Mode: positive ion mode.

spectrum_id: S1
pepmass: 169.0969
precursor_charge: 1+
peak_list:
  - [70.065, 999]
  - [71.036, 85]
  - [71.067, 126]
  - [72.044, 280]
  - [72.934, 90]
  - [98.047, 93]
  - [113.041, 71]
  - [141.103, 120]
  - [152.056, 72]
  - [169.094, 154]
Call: Ion C8H13N2O2+, likely [M+H]+ of C8H12N2O2; structure open. Retention time: 33 s.
Candidates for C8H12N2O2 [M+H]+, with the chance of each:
- Cyclo(-Ala-Pro), CC1N=C(O)C2CCCN2C1=O (35%)
- CC1C(=O)NC(=O)C2CCCN12 (4%)
- not listed (61%)
Peak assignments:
- 70.065 = C4H8N+ loss of C4H5NO2
- 72.044 = C3H6NO+ loss of C5H7NO
- 141.103 = C7H13N2O+ loss of CO

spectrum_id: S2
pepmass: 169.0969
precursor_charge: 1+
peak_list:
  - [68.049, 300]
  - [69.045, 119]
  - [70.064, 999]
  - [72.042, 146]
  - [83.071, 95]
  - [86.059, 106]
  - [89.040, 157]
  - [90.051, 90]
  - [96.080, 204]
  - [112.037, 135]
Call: Ion C8H13N2O2+, likely [M+H]+ of C8H12N2O2; structure open. Retention time: 33 s.
Candidates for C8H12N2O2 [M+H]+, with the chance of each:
- Cyclo(-Ala-Pro), CC1N=C(O)C2CCCN2C1=O (34%)
- CC1C(=O)NC(=O)C2CCCN12 (3%)
- not listed (63%)
Peak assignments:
- 68.049 = C4H6N+
- 69.045 = C3H5N2+
- 70.064 = C4H8N+ loss of C4H5NO2
- 86.059 = C4H8NO+ loss of C4H5NO
- 96.080 = C6H10N+ loss of C2H3NO2

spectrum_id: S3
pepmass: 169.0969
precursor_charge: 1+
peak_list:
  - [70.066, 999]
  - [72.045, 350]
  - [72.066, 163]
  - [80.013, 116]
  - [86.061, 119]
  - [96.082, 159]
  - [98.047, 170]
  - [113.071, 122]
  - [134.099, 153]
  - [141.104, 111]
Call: Ion C8H13N2O2+, likely [M+H]+ of C8H12N2O2; structure open. Retention time: 39 s.
Candidates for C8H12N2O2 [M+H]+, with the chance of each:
- Cyclo(-Ala-Pro), CC1N=C(O)C2CCCN2C1=O (21%)
- CC1C(=O)NC(=O)C2CCCN12 (3%)
- not listed (76%)
Peak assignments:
- 70.066 = C4H8N+ loss of C4H5NO2
- 72.045 = C3H6NO+ loss of C5H7NO
- 80.013 = C4H2NO+ loss of C4H11NO
- 86.061 = C4H8NO+ loss of C4H5NO
- 96.082 = C6H10N+ loss of C2H3NO2
- 113.071 = C5H9N2O+ loss of C3H4O

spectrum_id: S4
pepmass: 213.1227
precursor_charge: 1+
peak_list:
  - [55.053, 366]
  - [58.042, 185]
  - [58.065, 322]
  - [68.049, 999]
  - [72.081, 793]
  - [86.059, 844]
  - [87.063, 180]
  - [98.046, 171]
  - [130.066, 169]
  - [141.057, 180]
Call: Ion C10H17N2O3+, likely [M+H]+ of C10H16N2O3; structure open. Retention time: 42 s.
Candidates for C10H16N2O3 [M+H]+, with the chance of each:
- CC(C)C1NC(=O)C2CC(O)CN2C1=O (49%)
- CC(C)C1NC(=O)C2C(O)CCN2C1=O (10%)
- not listed (41%)
Peak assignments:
- 55.053 = C4H7+
- 58.065 = C3H8N+
- 68.049 = C4H6N+
- 72.081 = C4H10N+
- 86.059 = C4H8NO+
- 130.066 = C9H8N+ loss of CH9NO3

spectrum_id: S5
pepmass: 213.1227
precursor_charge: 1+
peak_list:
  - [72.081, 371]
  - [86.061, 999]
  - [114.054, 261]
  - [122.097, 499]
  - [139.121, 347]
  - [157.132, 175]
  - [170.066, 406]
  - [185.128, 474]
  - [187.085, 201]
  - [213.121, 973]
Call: Ion C10H17N2O3+, likely [M+H]+ of C10H16N2O3; structure open. Retention time: 44 s.
Candidates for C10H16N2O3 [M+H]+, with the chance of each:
- CC(C)C1NC(=O)C2CC(O)CN2C1=O (48%)
- CC(C)C1NC(=O)C2C(O)CCN2C1=O (6%)
- not listed (46%)
Peak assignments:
- 72.081 = C4H10N+
- 86.061 = C4H8NO+
- 114.054 = C5H8NO2+ loss of C5H9NO
- 122.097 = C8H12N+ loss of C2H5NO3
- 139.121 = C8H15N2+ loss of C2H2O3
- 157.132 = C8H17N2O+ loss of C2O2
- 185.128 = C9H17N2O2+ loss of CO
- 213.121 = precursor

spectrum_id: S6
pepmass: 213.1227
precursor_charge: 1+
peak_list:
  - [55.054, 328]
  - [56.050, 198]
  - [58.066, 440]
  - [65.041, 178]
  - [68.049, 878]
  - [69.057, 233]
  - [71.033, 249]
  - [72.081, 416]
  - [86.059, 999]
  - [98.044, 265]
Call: Ion C10H17N2O3+, likely [M+H]+ of C10H16N2O3; structure open. Retention time: 44 s.
Candidates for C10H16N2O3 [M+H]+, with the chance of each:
- CC(C)C1NC(=O)C2CC(O)CN2C1=O (49%)
- CC(C)C1NC(=O)C2C(O)CCN2C1=O (10%)
- not listed (41%)
Peak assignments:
- 55.054 = C4H7+
- 56.050 = C3H6N+
- 58.066 = C3H8N+
- 68.049 = C4H6N+
- 72.081 = C4H10N+
- 86.059 = C4H8NO+

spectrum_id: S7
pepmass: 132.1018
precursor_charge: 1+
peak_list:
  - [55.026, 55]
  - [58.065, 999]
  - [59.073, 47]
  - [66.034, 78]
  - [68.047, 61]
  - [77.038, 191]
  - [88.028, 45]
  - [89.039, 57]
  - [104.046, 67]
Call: Composition C6H14NO2+; not identified further. Retention time: 44 s.
Peak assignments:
- 58.065 = C3H8N+ loss of C3H6O2
- 66.034 = C4H4N+ loss of C2H10O2

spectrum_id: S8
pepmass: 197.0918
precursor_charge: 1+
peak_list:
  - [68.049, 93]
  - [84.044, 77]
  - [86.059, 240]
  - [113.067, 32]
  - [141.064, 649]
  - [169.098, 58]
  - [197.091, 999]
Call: Composition C9H13N2O3+; not identified further. Retention time: 47 s.
Candidates, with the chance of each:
- CC=C1NC(=O)C2CC(O)CN2C1=O as [M+H]+ (in silico) (11%)
- O=C1NC(CCO)C(=O)N2CC(O)CC12 as [M+H-H2O]+ (5%)
- not listed (84%)
Peak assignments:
- 68.049 = C4H6N+
- 84.044 = C4H6NO+
- 86.059 = C4H8NO+
- 141.064 = C6H9N2O2+ loss of C3H4O
- 169.098 = C8H13N2O2+ loss of CO
- 197.091 = precursor

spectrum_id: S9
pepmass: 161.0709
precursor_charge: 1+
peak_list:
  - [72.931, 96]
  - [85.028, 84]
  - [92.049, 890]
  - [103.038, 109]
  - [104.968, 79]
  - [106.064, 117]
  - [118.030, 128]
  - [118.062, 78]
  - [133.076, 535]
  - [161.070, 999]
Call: Ion C9H9N2O+, likely [M+H]+ of C9H8N2O; structure open. Retention time: 47 s.
Candidates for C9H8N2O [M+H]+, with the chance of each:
- 5-methyl-1H-1,6-naphthyridin-2-one, Cc1nccc2[nH]c(=O)ccc12 (25%)
- 3-methyl-1H-quinoxalin-2-one, Cc1nc2ccccc2[nH]c1=O (7%)
- not listed (68%)
Peak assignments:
- 92.049 = C6H6N+ loss of C3H3NO
- 106.064 = C7H8N+ loss of C2HNO
- 118.030 = C7H4NO+ loss of C2H5N
- 133.076 = C8H9N2+ loss of CO
- 161.070 = precursor

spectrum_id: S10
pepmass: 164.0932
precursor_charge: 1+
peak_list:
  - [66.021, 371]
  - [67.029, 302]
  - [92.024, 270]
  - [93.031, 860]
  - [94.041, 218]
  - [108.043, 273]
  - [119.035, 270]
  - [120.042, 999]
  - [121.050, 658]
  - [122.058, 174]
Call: C7H9N5, [M+H]+: 6-dimethylaminopurine or an isomer (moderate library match). CN(C)c1ncnc2[nH]cnc12. Retention time: 53 s.
Peak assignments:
- 67.029 = C3H3N2+ loss of C4H7N3
- 92.024 = C4H2N3+ loss of C3H8N2
- 94.041 = C4H4N3+ loss of C3H6N2
- 119.035 = C5H3N4+ loss of C2H7N
- 121.050 = C5H5N4+ loss of C2H5N

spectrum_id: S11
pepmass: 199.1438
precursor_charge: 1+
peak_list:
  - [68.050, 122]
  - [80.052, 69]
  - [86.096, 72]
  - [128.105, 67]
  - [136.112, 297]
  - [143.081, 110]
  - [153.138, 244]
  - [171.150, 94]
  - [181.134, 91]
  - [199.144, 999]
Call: Composition C10H19N2O2+; not identified further. Possibly formed in the source. Retention time: 58 s.
Peak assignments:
- 68.050 = C4H6N+
- 86.096 = C5H12N+
- 136.112 = C9H14N+ loss of CH5NO2
- 143.081 = C6H11N2O2+ loss of C4H8
- 153.138 = C9H17N2+ loss of CH2O2
- 171.150 = C9H19N2O+ loss of CO
- 181.134 = C10H17N2O+ loss of H2O
- 199.144 = precursor

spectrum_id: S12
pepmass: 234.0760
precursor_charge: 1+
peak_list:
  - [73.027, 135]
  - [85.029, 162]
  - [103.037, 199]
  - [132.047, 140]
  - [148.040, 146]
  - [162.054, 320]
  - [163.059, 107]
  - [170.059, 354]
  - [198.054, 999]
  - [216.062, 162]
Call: Composition C12H12NO4+; not identified further. Retention time: 68 s.
Peak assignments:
- 73.027 = C3H5O2+
- 85.029 = C4H5O2+
- 148.040 = C8H6NO2+ loss of C4H6O2
- 162.054 = C9H8NO2+ loss of C3H4O2
- 170.059 = C11H8NO+ loss of CH2O2 + H2O
- 198.054 = C12H8NO2+ loss of 2 H2O

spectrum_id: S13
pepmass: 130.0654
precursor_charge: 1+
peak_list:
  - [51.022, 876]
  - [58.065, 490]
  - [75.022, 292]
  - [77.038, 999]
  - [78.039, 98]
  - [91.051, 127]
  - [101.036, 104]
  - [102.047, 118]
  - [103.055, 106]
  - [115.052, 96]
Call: Composition C9H8N+; not identified further. Retention time: 79 s.
Peak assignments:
- 51.022 = C4H3+ loss of C5H5N
- 77.038 = C6H5+ loss of C3H3N
- 103.055 = C8H7+ loss of HCN

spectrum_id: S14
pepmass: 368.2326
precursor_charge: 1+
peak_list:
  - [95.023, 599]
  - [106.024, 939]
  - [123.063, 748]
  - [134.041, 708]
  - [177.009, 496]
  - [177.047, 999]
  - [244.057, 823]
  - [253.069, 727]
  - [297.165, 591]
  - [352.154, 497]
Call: Unknown. Retention time: 113 s.

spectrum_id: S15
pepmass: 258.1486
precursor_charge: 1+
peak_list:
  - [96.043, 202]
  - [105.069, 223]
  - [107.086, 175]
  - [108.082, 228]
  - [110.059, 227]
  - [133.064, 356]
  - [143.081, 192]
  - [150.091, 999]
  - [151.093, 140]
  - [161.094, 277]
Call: Tentative composition C16H20NO2+. Retention time: 129 s.
Peak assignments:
- 96.043 = C5H6NO+
- 105.069 = C8H9+
- 107.086 = C8H11+
- 108.082 = C7H10N+
- 110.059 = C6H8NO+
- 133.064 = C9H9O+
- 150.091 = C9H12NO+

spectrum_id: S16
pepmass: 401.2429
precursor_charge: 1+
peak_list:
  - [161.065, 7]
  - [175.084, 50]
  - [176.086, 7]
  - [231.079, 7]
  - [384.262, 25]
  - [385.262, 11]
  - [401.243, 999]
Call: Unassigned. Retention time: 130 s.

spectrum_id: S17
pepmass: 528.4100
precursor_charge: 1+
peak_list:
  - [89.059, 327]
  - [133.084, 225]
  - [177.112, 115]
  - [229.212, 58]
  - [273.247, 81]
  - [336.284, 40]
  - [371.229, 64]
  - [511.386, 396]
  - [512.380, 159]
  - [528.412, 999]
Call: Composition C26H58NO9+; not identified further. Class: Organooxygen compounds. Retention time: 140 s.
Peak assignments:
- 89.059 = C4H9O2+
- 133.084 = C6H13O3+
- 177.112 = C8H17O4+
- 371.229 = C16H35O9+
- 511.386 = C26H55O9+ loss of NH3
- 512.380 = C25H54NO9+ loss of CH4
- 528.412 = precursor

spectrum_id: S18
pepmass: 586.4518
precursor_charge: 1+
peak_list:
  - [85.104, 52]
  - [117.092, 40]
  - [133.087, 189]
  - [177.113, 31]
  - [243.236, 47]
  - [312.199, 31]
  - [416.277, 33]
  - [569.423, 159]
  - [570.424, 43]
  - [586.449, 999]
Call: Ion C29H64NO10+, likely [M+NH4]+ of C29H60O10; structure open. Retention time: 147 s.
Candidates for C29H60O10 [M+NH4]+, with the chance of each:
- CCCCCCCCCCCOCCOCCOCCOCCOCCOCCOCCOCCOCCO (49%)
- not listed (51%)
Peak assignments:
- 117.092 = C6H13O2+
- 133.087 = C6H13O3+
- 177.113 = C8H17O4+
- 312.199 = C13H30NO7+
- 569.423 = C29H61O10+ loss of NH3
- 586.449 = precursor

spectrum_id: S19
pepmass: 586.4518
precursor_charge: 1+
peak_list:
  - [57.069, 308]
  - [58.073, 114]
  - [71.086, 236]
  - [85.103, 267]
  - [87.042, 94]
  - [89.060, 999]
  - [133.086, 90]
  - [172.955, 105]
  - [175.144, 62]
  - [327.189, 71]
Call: Ion C29H64NO10+, likely [M+NH4]+ of C29H60O10; structure open. Retention time: 147 s.
Candidates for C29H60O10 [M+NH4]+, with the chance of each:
- CCCCCCCCCCCOCCOCCOCCOCCOCCOCCOCCOCCOCCO (52%)
- not listed (48%)
Peak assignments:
- 57.069 = C4H9+
- 71.086 = C5H11+
- 87.042 = C4H7O2+
- 89.060 = C4H9O2+
- 133.086 = C6H13O3+

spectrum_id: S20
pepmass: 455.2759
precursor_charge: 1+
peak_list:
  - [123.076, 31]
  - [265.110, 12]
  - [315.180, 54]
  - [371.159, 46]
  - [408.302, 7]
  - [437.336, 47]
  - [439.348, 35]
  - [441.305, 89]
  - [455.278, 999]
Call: Not annotated. Retention time: 156 s.

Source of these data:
Source: Antarctic bacteria
Instrument: Agilent QTOF
Treatment: untreated control
Medium: CGA
Dataset: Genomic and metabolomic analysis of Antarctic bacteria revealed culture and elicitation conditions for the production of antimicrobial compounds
Tags: Metabolome, Antarctic, Bacteria
Accession: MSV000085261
